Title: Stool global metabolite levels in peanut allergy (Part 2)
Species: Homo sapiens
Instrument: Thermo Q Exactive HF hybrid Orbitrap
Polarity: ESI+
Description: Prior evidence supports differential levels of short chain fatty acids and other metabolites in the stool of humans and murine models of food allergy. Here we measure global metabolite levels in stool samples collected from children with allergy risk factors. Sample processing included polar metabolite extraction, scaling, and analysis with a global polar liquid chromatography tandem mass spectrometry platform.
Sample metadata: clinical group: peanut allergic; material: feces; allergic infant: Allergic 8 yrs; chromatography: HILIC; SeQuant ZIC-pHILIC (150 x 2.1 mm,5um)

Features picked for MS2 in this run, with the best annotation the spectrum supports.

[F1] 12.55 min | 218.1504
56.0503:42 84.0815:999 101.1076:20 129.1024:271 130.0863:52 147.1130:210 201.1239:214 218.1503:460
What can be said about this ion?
The ion is C9H20N3O3+. Class: Carboxylic acids and derivatives.

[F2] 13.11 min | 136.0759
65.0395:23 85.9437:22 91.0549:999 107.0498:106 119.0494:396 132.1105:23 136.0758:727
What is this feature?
Peaks explained: 119.0494 C8H7O+, 107.0498 C7H7O+, 91.0549 C7H7+. The ion is C8H10NO+.

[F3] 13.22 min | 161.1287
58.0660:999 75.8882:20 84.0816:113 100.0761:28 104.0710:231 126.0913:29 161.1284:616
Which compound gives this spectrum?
Fragment formulas: 104.0710 C4H10NO2+, 84.0816 C5H10N+, 58.0660 C3H8N+. The ion is C7H17N2O2+. Class: Carboxylic acids and derivatives.

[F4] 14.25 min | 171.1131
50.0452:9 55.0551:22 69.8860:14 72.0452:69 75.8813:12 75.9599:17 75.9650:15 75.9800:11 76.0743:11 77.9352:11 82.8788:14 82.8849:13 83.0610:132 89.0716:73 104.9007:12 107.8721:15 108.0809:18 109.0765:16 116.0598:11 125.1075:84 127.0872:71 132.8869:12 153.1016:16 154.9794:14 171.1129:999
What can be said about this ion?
Fragments: 127.0872 C6H11N2O+, 125.1075 C7H13N2+, 89.0716 C3H9N2O+, 83.0610 C4H7N2+, 72.0452 C3H6NO+, 55.0551 C4H7+. The ion is C8H15N2O2+.

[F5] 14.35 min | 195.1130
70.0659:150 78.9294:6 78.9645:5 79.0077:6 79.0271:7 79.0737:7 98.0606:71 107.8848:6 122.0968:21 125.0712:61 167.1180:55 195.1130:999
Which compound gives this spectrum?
Fragments: 167.1180 C9H15N2O+, 125.0712 C6H9N2O+, 122.0968 C8H12N+, 98.0606 C5H8NO+, 70.0659 C4H8N+. The ion is C10H15N2O2+. Class: Carboxylic acids and derivatives.

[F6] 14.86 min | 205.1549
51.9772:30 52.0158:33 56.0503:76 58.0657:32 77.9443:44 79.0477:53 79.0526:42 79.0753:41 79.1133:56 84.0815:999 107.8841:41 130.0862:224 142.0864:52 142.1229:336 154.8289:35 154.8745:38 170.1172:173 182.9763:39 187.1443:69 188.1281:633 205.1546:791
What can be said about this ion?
Main product ions: 188.1281 C9H18NO3+, 170.1172 C9H16NO2+, 142.1229 C8H16NO+, 130.0862 C6H12NO2+, 84.0815 C5H10N+, 56.0503 C3H6N+. Likely formula C9H20N2O3 ([M+H]+, ion C9H21N2O3+). Class: Carboxylic acids and derivatives.
Structure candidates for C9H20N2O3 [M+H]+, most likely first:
2-amino-6-(1-hydroxypropan-2-ylamino)hexanoic acid, CC(CO)NCCCCC(N)C(=O)O 0.30
CC(O)CNCCCCC(N)C(=O)O (in silico) 0.09
2-amino-6-(3-hydroxypropylamino)hexanoic acid, NC(CCCCNCCCO)C(=O)O 0.05
not listed 0.56

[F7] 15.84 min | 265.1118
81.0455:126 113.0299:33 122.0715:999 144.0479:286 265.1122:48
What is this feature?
Fragments: 144.0479 C6H10NOS+, 122.0715 C6H8N3+, 81.0455 C4H5N2+. The ion is C12H17N4OS+. Class: Diazines.

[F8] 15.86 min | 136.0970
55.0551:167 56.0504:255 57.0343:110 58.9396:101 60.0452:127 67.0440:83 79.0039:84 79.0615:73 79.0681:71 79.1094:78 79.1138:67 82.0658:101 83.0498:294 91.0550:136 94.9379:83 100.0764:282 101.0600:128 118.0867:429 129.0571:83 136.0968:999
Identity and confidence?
Fragment formulas: 118.0867 C5H12NO2+, 100.0764 C5H10NO+, 83.0498 C5H7O+. Likely formula C5H13NO3 ([M+H]+, ion C5H14NO3+).
Structure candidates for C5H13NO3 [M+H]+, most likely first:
4-aminopentane-1,2,3-triol, CC(N)C(O)C(O)CO 0.06
1-aminopentane-2,3,4-triol, CC(O)C(O)C(O)CN 0.04
3-aminopentane-1,2,4-triol, CC(O)C(N)C(O)CO 0.04
2-aminopentane-1,3,4-triol, CC(O)C(O)C(N)CO 0.04
not listed 0.82

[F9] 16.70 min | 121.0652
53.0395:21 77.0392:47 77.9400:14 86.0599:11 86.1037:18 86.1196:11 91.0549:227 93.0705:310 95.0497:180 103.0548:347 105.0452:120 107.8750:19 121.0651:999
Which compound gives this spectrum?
Main product ions: 103.0548 C8H7+, 93.0705 C7H9+. The ion is C8H9O+.

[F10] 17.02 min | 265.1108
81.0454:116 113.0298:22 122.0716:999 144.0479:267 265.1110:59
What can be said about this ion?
Peaks explained: 144.0479 C6H10NOS+, 122.0716 C6H8N3+. The ion is C12H17N4OS+. Class: Diazines.

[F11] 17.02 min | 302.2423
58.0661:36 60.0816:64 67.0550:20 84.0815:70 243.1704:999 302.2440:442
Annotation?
Peaks explained: 243.1704 C12H23N2O3+, 84.0815 C5H10N+, 60.0816 C3H10N+. The ion is C15H32N3O3+. Class: Carboxylic acids and derivatives.

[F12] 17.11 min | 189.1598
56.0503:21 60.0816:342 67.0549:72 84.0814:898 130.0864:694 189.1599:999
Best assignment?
Main product ions: 130.0864 C6H12NO2+, 84.0814 C5H10N+, 67.0549 C5H7+, 60.0816 C3H10N+. [M+H]+, C9H20N2O2, C[N+](C)(C)CCCCC(N)C(=O)[O-], Nepsilon,nepsilon,nepsilon-trimethyllysine [level 2]. (Organic acids and derivatives / Carboxylic acids and derivatives)

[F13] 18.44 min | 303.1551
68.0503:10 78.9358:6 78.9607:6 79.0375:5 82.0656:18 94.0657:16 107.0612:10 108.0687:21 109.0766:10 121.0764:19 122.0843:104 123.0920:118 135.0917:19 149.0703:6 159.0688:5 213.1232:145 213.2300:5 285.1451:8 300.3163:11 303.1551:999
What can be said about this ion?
Assigned ions: 213.1232 C10H17N2O3+, 123.0920 C7H11N2+. Tentative composition C13H23N2O6+.
Structure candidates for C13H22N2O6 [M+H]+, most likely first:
CC(c1cnc(CC(O)C(O)CO)cn1)C(O)C(O)CO 0.21
CC(C(O)CO)C(O)c1cnc(CC(O)C(O)CO)cn1 0.07
CC(Cc1cnc(C(O)C(O)C(O)CO)cn1)C(O)CO 0.06
not listed 0.66

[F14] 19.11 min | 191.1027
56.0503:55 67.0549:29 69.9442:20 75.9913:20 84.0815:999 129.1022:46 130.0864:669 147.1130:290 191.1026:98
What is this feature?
Fragment formulas: 147.1130 C6H15N2O2+, 130.0864 C6H12NO2+, 84.0815 C5H10N+, 56.0503 C3H6N+. The ion is C7H15N2O4+. Class: Carboxylic acids and derivatives.
Structure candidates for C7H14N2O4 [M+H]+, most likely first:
6-amino-2-(carboxyamino)hexanoic acid, NCCCCC(NC(=O)O)C(=O)O 0.24
Lysine Nz-Carboxylic Acid, NC(CCCCNC(=O)O)C(=O)O 0.13
not listed 0.63
